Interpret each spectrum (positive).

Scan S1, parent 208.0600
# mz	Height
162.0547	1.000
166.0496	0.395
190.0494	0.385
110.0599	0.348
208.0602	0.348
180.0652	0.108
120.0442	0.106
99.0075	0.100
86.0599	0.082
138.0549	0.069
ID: Ion C10H10NO4+, likely [M+H]+ of C10H9NO4; structure open. Estimated probability 0.86. Observed at 243 s.
Annotated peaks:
m/z 99.0075 C4H3O3+
m/z 110.0599 C6H8NO+
m/z 120.0442 C7H6NO+
m/z 138.0549 C7H8NO2+
m/z 162.0547 C9H8NO2+
m/z 166.0496 C8H8NO3+
m/z 180.0652 C9H10NO3+
m/z 190.0494 C10H8NO3+
m/z 208.0602 precursor

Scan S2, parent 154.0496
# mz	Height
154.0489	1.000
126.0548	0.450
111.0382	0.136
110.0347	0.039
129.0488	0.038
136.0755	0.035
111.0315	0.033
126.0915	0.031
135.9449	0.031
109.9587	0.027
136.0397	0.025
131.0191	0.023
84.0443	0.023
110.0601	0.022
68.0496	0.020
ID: Ion formula C7H8NO3+; adduct and structure open. This ion alone may not settle the call. Estimated probability 0.93. Observed at 243 s.
Annotated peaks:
m/z 68.0496 C4H6N+
m/z 84.0443 C4H6NO+
m/z 110.0601 C6H8NO+
m/z 126.0548 C6H8NO2+
m/z 136.0397 C7H6NO2+
m/z 154.0489 precursor

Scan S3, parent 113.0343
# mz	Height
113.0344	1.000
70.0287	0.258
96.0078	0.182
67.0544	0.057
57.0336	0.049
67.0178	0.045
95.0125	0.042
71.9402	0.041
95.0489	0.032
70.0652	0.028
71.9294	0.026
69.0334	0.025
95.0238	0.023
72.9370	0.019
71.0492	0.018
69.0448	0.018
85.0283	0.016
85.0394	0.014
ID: Tentative: Uracil (C4H4N2O2, [M+H]+), O=c1cc[nH]c(=O)[nH]1, or a close isomer. Observed at 244 s.
Annotated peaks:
m/z 69.0448 C3H5N2+
m/z 70.0287 C3H4NO+
m/z 95.0238 C4H3N2O+
m/z 96.0078 C4H2NO2+
m/z 113.0344 precursor

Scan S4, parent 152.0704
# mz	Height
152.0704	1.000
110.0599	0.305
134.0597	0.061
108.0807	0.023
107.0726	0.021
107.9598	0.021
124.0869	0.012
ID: Ion formula C8H10NO2+; adduct and structure open. Estimated probability 1.00. Observed at 249 s.
Annotated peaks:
m/z 108.0807 C7H10N+
m/z 110.0599 C6H8NO+
m/z 134.0597 C8H8NO+
m/z 152.0704 precursor

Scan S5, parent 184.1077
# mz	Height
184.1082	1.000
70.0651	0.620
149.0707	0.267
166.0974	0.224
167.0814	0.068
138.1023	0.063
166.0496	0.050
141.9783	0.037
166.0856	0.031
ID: Ion formula C8H14N3O2+; adduct and structure open. Estimated probability 1.00. Observed at 251 s.
Annotated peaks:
m/z 70.0651 C4H8N+
m/z 138.1023 C7H12N3+
m/z 149.0707 C8H9N2O+
m/z 166.0974 C8H12N3O+
m/z 167.0814 C8H11N2O2+
m/z 184.1082 precursor

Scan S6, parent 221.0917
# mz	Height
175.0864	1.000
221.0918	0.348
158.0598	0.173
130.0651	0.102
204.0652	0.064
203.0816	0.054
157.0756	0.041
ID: Ion C11H13N2O3+, likely [M+H]+ of C11H12N2O3; structure open. Likely class: Indoles and derivatives. Estimated probability 0.96. Observed at 252 s.
Annotated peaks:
m/z 130.0651 C9H8N+
m/z 157.0756 C10H9N2+
m/z 158.0598 C10H8NO+
m/z 175.0864 C10H11N2O+
m/z 203.0816 C11H11N2O2+
m/z 204.0652 C11H10NO3+
m/z 221.0918 precursor
Chance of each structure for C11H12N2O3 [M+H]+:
Oxindolylalanine, NC(CC1C(=O)Nc2ccccc21)C(=O)O (0.38)
O=C(O)C1CC2c3ccccc3NOC2N1 (0.04)
2-(3-amino-2-oxo-3,4-dihydro-1H-quinolin-4-yl)acetic acid, NC1C(=O)Nc2ccccc2C1CC(=O)O (0.04)
O=C(O)C1CC2(O)c3ccccc3NC2N1 (0.03)
not listed (0.51)

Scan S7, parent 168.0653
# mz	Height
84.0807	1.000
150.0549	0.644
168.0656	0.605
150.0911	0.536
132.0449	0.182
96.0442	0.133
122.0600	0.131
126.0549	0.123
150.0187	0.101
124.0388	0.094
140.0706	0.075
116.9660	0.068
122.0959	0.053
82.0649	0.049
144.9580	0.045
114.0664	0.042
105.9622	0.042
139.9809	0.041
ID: Ion formula C8H10NO3+; adduct and structure open. Estimated probability 0.99. Observed at 255 s.
Annotated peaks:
m/z 82.0649 C5H8N+
m/z 84.0807 C5H10N+
m/z 96.0442 C5H6NO+
m/z 122.0600 C7H8NO+
m/z 124.0388 C6H6NO2+
m/z 126.0549 C6H8NO2+
m/z 132.0449 C8H6NO+
m/z 140.0706 C7H10NO2+
m/z 150.0549 C8H8NO2+
m/z 168.0656 precursor

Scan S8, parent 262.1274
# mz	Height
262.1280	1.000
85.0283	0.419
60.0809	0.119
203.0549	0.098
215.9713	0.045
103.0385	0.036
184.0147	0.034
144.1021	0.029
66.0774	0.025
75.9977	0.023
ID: Fragments are those of a acylcarnitine. Mass fits CAR 4:1;O2, C11H19NO6, as [M+H]+. Observed at 257 s.
Annotated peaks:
m/z 60.0809 C3H10N+
m/z 85.0283 C4H5O2+
m/z 103.0385 C4H7O3+
m/z 144.1021 C7H14NO2+
m/z 203.0549 C8H11O6+
m/z 262.1280 precursor

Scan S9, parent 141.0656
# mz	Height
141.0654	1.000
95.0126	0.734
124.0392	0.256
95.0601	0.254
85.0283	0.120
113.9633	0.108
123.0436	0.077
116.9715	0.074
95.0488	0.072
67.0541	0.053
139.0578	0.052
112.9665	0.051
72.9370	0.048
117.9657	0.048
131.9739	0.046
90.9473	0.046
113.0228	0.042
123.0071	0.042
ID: Ion C6H9N2O2+, likely [M+H]+ of C6H8N2O2; structure open. Estimated probability 0.93. Observed at 258 s.
Annotated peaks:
m/z 67.0541 C5H7+
m/z 85.0283 C4H5O2+
m/z 95.0126 C5H3O2+
m/z 95.0601 C5H7N2+
m/z 124.0392 C6H6NO2+
m/z 141.0654 precursor

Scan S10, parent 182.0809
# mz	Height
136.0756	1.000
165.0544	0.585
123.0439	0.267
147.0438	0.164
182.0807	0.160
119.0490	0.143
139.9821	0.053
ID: [M+H]+ of Tyrosine (C9H11NO3); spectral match. NC(Cc1ccc(O)cc1)C(=O)O. Observed at 264 s.
Annotated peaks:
m/z 119.0490 C8H7O+
m/z 123.0439 C7H7O2+
m/z 136.0756 C8H10NO+
m/z 147.0438 C9H7O2+
m/z 165.0544 C9H9O3+
m/z 182.0807 precursor

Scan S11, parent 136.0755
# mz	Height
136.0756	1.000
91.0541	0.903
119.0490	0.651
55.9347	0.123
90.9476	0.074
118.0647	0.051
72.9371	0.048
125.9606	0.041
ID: Ion formula C8H10NO+; adduct and structure open. May be an in-source fragment. Estimated probability 1.00. Observed at 265 s.
Annotated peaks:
m/z 91.0541 C7H7+
m/z 118.0647 C8H8N+
m/z 119.0490 C8H7O+
m/z 136.0756 precursor

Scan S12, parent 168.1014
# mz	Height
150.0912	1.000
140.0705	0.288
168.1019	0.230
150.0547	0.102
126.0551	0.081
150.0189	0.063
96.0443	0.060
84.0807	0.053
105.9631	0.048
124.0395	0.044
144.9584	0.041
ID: Ion formula C9H14NO2+; adduct and structure open. Estimated probability 0.97. Observed at 266 s.
Annotated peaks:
m/z 84.0807 C5H10N+
m/z 96.0443 C5H6NO+
m/z 124.0395 C6H6NO2+
m/z 126.0551 C6H8NO2+
m/z 140.0705 C7H10NO2+
m/z 150.0912 C9H12NO+
m/z 168.1019 precursor
Chance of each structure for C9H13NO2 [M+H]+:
4-(3-hydroxypropylamino)phenol, OCCCNc1ccc(O)cc1 (0.24)
pyrithyldione, CCC1(CC)C(=O)C=CN=C1O (0.13)
not listed (0.63)

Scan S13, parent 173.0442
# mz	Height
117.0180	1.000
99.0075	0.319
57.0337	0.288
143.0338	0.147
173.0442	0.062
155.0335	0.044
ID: Ion formula C7H9O5+; adduct and structure open. Estimated probability 1.00. Observed at 267 s.
Annotated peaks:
m/z 57.0337 C3H5O+
m/z 99.0075 C4H3O3+
m/z 117.0180 C4H5O4+
m/z 143.0338 C6H7O4+
m/z 155.0335 C7H7O4+
m/z 173.0442 precursor

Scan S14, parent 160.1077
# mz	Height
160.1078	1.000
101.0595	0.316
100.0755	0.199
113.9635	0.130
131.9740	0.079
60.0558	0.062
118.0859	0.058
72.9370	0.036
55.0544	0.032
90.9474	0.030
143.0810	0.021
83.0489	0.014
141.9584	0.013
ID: Ion C6H14N3O2+, likely [M+H]+ of C6H13N3O2; structure open. Estimated probability 0.93. Observed at 269 s.
Annotated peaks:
m/z 55.0544 C4H7+
m/z 83.0489 C5H7O+
m/z 100.0755 C5H10NO+
m/z 101.0595 C5H9O2+
m/z 118.0859 C5H12NO2+
m/z 143.0810 C6H11N2O2+
m/z 160.1078 precursor
Chance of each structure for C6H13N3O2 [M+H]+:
delta-guanidinovaleric acid, N=C(N)NCCCCC(=O)O (0.49)
not listed (0.51)

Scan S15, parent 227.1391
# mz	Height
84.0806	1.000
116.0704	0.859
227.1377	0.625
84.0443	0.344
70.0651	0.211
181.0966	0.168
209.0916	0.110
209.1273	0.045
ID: Ion C11H19N2O3+, likely [M+H]+ of C11H18N2O3; structure open. Estimated probability 0.97. Observed at 271 s.
Annotated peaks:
m/z 70.0651 C4H8N+
m/z 84.0443 C4H6NO+
m/z 84.0806 C5H10N+
m/z 116.0704 C5H10NO2+
m/z 181.0966 C9H13N2O2+
m/z 209.1273 C11H17N2O2+
m/z 227.1377 precursor
Chance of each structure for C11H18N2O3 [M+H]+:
1-(piperidine-2-carbonyl)pyrrolidine-2-carboxylic acid, O=C(O)C1CCCN1C(=O)C1CCCCN1 (0.45)
CC1CCNC1C(=O)N1CCCC1C(=O)O (0.04)
not listed (0.51)

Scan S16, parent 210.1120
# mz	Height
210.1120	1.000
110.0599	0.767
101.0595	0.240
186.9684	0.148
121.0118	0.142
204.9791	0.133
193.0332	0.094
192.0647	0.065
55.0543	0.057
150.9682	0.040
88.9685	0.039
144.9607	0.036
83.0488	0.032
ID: Ion C11H16NO3+, likely [M+H]+ of C11H15NO3; structure open. Estimated probability 0.94. Observed at 275 s.
Annotated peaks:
m/z 55.0543 C4H7+
m/z 83.0488 C5H7O+
m/z 101.0595 C5H9O2+
m/z 110.0599 C6H8NO+
m/z 210.1120 precursor
Chance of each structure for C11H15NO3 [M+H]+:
4-[(2-methyl-3-pyridinyl)oxy]pentanoic acid, Cc1ncccc1OC(C)CCC(=O)O (0.11)
5-[(6-methyl-3-pyridinyl)oxy]pentanoic acid, Cc1ccc(OCCCCC(=O)O)cn1 (0.06)
4-[(6-methyl-3-pyridinyl)oxy]pentanoic acid, Cc1ccc(OC(C)CCC(=O)O)cn1 (0.04)
not listed (0.79)

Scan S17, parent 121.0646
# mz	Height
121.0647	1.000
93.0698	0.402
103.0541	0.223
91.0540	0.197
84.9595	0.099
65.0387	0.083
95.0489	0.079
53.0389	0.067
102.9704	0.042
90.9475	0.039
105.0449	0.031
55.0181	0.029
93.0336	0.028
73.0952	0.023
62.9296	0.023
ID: Ion formula C8H9O+; adduct and structure open. Estimated probability 1.00. Observed at 280 s.
Annotated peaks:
m/z 53.0389 C4H5+
m/z 55.0181 C3H3O+
m/z 65.0387 C5H5+
m/z 91.0540 C7H7+
m/z 93.0336 C6H5O+
m/z 93.0698 C7H9+
m/z 95.0489 C6H7O+
m/z 103.0541 C8H7+
m/z 121.0647 precursor

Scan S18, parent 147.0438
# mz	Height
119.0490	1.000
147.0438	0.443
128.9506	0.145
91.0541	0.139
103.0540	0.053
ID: Ion formula C9H7O2+; adduct and structure open. May be an in-source fragment. Estimated probability 1.00. Observed at 287 s.
Annotated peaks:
m/z 91.0541 C7H7+
m/z 103.0540 C8H7+
m/z 119.0490 C8H7O+
m/z 147.0438 precursor

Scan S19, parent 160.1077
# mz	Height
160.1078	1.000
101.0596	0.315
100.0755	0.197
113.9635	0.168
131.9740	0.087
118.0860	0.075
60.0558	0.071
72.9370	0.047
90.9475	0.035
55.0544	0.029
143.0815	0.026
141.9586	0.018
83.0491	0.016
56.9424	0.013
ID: Ion C6H14N3O2+, likely [M+H]+ of C6H13N3O2; structure open. Estimated probability 0.93. Observed at 296 s.
Annotated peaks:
m/z 55.0544 C4H7+
m/z 83.0491 C5H7O+
m/z 100.0755 C5H10NO+
m/z 101.0596 C5H9O2+
m/z 118.0860 C5H12NO2+
m/z 143.0815 C6H11N2O2+
m/z 160.1078 precursor
Chance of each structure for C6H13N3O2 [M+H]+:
delta-guanidinovaleric acid, N=C(N)NCCCCC(=O)O (0.49)
not listed (0.51)

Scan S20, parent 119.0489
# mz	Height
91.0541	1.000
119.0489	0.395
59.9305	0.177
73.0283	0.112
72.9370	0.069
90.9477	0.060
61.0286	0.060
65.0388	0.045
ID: Ion formula C8H7O+; adduct and structure open. May be an in-source fragment. Estimated probability 1.00. Observed at 297 s.
Annotated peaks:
m/z 65.0388 C5H5+
m/z 91.0541 C7H7+
m/z 119.0489 precursor

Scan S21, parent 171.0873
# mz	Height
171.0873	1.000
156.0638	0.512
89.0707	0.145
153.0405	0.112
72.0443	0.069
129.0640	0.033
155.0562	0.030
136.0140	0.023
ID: Ion formula C6H11N4O2+; adduct and structure open. Estimated probability 1.00. Observed at 297 s.
Annotated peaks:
m/z 72.0443 C3H6NO+
m/z 89.0707 C3H9N2O+
m/z 155.0562 C5H7N4O2+
m/z 156.0638 C5H8N4O2+•
m/z 171.0873 precursor

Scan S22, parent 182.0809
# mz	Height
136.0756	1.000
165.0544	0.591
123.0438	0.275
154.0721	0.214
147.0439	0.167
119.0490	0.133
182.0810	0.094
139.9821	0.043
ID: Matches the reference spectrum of Tyrosine. Formula C9H11NO3, ion [M+H]+, structure NC(Cc1ccc(O)cc1)C(=O)O. Observed at 298 s.
Annotated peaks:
m/z 119.0490 C8H7O+
m/z 123.0438 C7H7O2+
m/z 136.0756 C8H10NO+
m/z 147.0439 C9H7O2+
m/z 165.0544 C9H9O3+
m/z 182.0810 precursor

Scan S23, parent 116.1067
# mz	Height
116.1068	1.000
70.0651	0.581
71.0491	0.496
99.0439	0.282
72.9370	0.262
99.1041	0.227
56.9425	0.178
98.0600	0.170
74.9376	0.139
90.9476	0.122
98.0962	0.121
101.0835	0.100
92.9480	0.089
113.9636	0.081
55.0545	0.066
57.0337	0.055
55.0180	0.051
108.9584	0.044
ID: Ion formula C6H14NO+; adduct and structure open. Estimated probability 1.00. Observed at 299 s.
Annotated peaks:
m/z 55.0180 C3H3O+
m/z 55.0545 C4H7+
m/z 57.0337 C3H5O+
m/z 70.0651 C4H8N+
m/z 71.0491 C4H7O+
m/z 98.0962 C6H12N+
m/z 116.1068 precursor

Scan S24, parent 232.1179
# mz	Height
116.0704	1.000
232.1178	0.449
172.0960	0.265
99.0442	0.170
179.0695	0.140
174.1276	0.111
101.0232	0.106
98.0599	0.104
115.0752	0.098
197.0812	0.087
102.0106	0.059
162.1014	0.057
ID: Ion formula C10H18NO5+; adduct and structure open. Estimated probability 1.00. Observed at 301 s.
Annotated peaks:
m/z 98.0599 C5H8NO+
m/z 99.0442 C5H7O2+
m/z 101.0232 C4H5O3+
m/z 115.0752 C6H11O2+
m/z 116.0704 C5H10NO2+
m/z 172.0960 C8H14NO3+
m/z 179.0695 C10H11O3+
m/z 197.0812 C10H13O4+
m/z 232.1178 precursor

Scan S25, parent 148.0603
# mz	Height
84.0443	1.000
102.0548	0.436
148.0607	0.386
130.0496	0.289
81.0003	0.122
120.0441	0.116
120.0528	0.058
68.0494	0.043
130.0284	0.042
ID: glutamic acid, C5H9NO4, [M+H]+, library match (level 2). SMILES NC(CCC(=O)O)C(=O)O. Observed at 303 s.
Annotated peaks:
m/z 84.0443 C4H6NO+
m/z 102.0548 C4H8NO2+
m/z 130.0496 C5H8NO3+
m/z 148.0607 precursor

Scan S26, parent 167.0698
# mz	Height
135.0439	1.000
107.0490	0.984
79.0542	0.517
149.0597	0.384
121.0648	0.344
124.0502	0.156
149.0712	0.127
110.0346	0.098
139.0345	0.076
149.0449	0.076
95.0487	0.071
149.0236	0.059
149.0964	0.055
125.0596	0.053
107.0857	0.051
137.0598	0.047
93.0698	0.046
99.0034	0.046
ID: Ion formula C9H11O3+; adduct and structure open. Estimated probability 1.00. Observed at 305 s.
Annotated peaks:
m/z 79.0542 C6H7+
m/z 93.0698 C7H9+
m/z 95.0487 C6H7O+
m/z 107.0490 C7H7O+
m/z 121.0648 C8H9O+
m/z 125.0596 C7H9O2+
m/z 135.0439 C8H7O2+
m/z 137.0598 C8H9O2+
m/z 149.0597 C9H9O2+
Chance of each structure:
COC(C(=O)O)c1ccccc1 as [M+H]+ (0.20)
Vanylglycol, COc1cc(C(O)CO)ccc1O as [M+H-H2O]+ (0.05)
not listed (0.75)

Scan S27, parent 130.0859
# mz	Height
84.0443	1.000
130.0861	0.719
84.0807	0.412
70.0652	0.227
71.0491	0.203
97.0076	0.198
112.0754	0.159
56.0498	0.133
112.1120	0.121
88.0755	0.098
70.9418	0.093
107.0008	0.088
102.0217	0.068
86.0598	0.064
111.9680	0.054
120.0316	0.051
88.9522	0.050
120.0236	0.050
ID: Ion formula C6H12NO2+; adduct and structure open. Estimated probability 1.00. Observed at 306 s.
Annotated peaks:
m/z 56.0498 C3H6N+
m/z 70.0652 C4H8N+
m/z 71.0491 C4H7O+
m/z 84.0443 C4H6NO+
m/z 84.0807 C5H10N+
m/z 86.0598 C4H8NO+
m/z 88.0755 C4H10NO+
m/z 112.0754 C6H10NO+
m/z 130.0861 precursor

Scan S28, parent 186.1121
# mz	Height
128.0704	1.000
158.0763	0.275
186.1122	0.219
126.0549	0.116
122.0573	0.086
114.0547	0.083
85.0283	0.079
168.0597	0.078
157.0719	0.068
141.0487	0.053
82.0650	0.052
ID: Ion C9H16NO3+, likely [M+H]+ of C9H15NO3; structure open. Likely class: Carboxylic acids and derivatives. Estimated probability 0.94. Observed at 307 s.
Annotated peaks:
m/z 82.0650 C5H8N+
m/z 85.0283 C4H5O2+
m/z 114.0547 C5H8NO2+
m/z 126.0549 C6H8NO2+
m/z 128.0704 C6H10NO2+
m/z 186.1122 precursor
Chance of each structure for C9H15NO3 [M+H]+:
CC(=O)CCN1CCCC1C(=O)O (in silico) (0.09)
CC(=O)CC(C)NC1CCOC1=O (in silico) (0.06)
not listed (0.85)

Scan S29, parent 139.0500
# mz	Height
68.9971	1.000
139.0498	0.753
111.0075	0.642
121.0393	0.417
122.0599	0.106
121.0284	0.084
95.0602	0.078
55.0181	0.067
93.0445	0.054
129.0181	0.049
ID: Ion C6H7N2O2+, likely [M+H]+ of C6H6N2O2; structure open. Estimated probability 0.98. Observed at 308 s.
Annotated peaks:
m/z 55.0181 C3H3O+
m/z 68.9971 C3HO2+
m/z 93.0445 C5H5N2+
m/z 95.0602 C5H7N2+
m/z 121.0393 C6H5N2O+
m/z 139.0498 precursor
Chance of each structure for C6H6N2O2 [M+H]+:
2-aminonicotinic acid, Nc1ncccc1C(=O)O (0.08)
Urocanic acid, O=C(O)C=Cc1cnc[nH]1 (0.08)
2-methanimidoyl-1H-pyrrole-3-carboxylic acid, N=Cc1[nH]ccc1C(=O)O (0.04)
1H-diazepine-4-carboxylic acid, O=C(O)C1=CC=CNN=C1 (0.04)
1H-1,4-diazepine-6-carboxylic acid, O=C(O)C1=CNC=CN=C1 (0.04)
not listed (0.72)

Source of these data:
Organism or sample type: Homo sapiens
Run details: method: LC-MS/MS positive, data-dependent MS2 setting IE2; treatment: nonsmokers; material: urine
Title: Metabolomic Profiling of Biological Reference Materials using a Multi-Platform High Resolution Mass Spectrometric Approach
